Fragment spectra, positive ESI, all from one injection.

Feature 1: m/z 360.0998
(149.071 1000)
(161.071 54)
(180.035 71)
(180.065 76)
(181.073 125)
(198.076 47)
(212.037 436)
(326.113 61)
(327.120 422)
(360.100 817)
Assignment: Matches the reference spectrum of Omeprazole sulfide 5-carboxylic acid. Formula C17H17N3O4S, ion [M+H]+, structure COc1ccc2[nH]c(SCc3ncc(C(=O)O)c(OC)c3C)nc2c1. No standard was run, so an isomer is possible. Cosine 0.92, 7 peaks. tR 802 s.
Peak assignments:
149.071 = C8H9N2O+ from *c1nc2cc(OC)ccc2[nH]1
161.071 = C9H9N2O+
180.065 = C9H10NO3+ from *Cc1ncc(C(=O)O)c(OC)c1C
181.073 = C9H11NO3+•
212.037 = C9H10NO3S+ from *SCc1ncc(C(=O)O)c(OC)c1C
326.113 = C17H16N3O4+ (H2S lost)
327.120 = C17H17N3O4+•
360.100 = precursor

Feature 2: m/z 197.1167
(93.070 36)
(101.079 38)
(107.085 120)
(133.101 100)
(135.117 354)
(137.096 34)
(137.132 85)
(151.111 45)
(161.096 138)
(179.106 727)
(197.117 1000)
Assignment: [M+H]+, C11H16O3, CC1(C)CC(O)CC2(C)OC(=O)C=C12, Loliolide [level 2] A positional isomer or stereoisomer could give the same spectrum. tR 804 s.
Peak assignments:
93.070 = C7H9+
107.085 = C8H11+ (C3H6O3 lost)
133.101 = C10H13+ (CH2O2 + H2O lost)
135.117 = C10H15+ (CH2O3 lost)
137.096 = C9H13O+ (C2H4O2 lost)
151.111 = C10H15O+ (CH2O2 lost)
161.096 = C11H13O+ (2 H2O lost)
179.106 = C11H15O2+ (H2O lost)
197.117 = precursor

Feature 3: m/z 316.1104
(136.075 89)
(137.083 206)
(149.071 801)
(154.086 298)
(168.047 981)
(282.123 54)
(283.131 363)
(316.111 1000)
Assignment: [M+H]+, C16H17N3O2S, COc1ccc2[nH]c(SCc3ncc(C)c(O)c3C)nc2c1, Omeprazole 4-desmethylthioether [level 2]. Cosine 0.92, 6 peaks. tR 802 s.
Peak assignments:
136.075 = C8H10NO+ from *Cc1ncc(C)c(O)c1C
137.083 = C8H11NO+•
149.071 = C8H9N2O+ from *c1nc2cc(OC)ccc2[nH]1
168.047 = C8H10NOS+ from *SCc1ncc(C)c(O)c1C
282.123 = C16H16N3O2+ (H2S lost)
283.131 = C16H17N3O2+•
316.111 = precursor

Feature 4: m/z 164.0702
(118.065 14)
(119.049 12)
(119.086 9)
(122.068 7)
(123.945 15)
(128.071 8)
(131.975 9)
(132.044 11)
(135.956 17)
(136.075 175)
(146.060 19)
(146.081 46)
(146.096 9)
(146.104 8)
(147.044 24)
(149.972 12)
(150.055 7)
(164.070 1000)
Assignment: Composition C9H10NO2+; not identified further. tR 805 s.
Peak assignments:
118.065 = C8H8N+ (CH2O2 lost)
119.049 = C8H7O+ (CH3NO lost)
132.044 = C8H6NO+ (CH4O lost)
136.075 = C8H10NO+ (CO lost)
146.060 = C9H8NO+ (H2O lost)
147.044 = C9H7O2+ (NH3 lost)
150.055 = C8H8NO2+ (CH2 lost)
164.070 = precursor

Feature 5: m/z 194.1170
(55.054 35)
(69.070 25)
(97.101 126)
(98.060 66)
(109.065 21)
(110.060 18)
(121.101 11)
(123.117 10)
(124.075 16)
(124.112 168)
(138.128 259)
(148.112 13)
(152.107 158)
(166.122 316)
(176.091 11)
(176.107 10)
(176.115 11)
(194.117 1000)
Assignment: Composition C11H16NO2+; not identified further. tR 802 s.
Peak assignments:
55.054 = C4H7+
69.070 = C5H9+
97.101 = C7H13+ (C4H3NO2 lost)
98.060 = C5H8NO+ (C6H8O lost)
109.065 = C7H9O+ (C4H7NO lost)
110.060 = C6H8NO+ (C5H8O lost)
124.075 = C7H10NO+ (C4H6O lost)
124.112 = C8H14N+ (C3H2O2 lost)
138.128 = C9H16N+ (C2O2 lost)
148.112 = C10H14N+ (CH2O2 lost)
152.107 = C9H14NO+ (C2H2O lost)
166.122 = C10H16NO+ (CO lost)
194.117 = precursor

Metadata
Instrument: Q Exactive HF
Setting: river, Luxembourg monitoring
Material: river surface water
Extract: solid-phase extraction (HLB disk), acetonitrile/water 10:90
Method: LC-HRMS Q Exactive HF, positive mode
Study: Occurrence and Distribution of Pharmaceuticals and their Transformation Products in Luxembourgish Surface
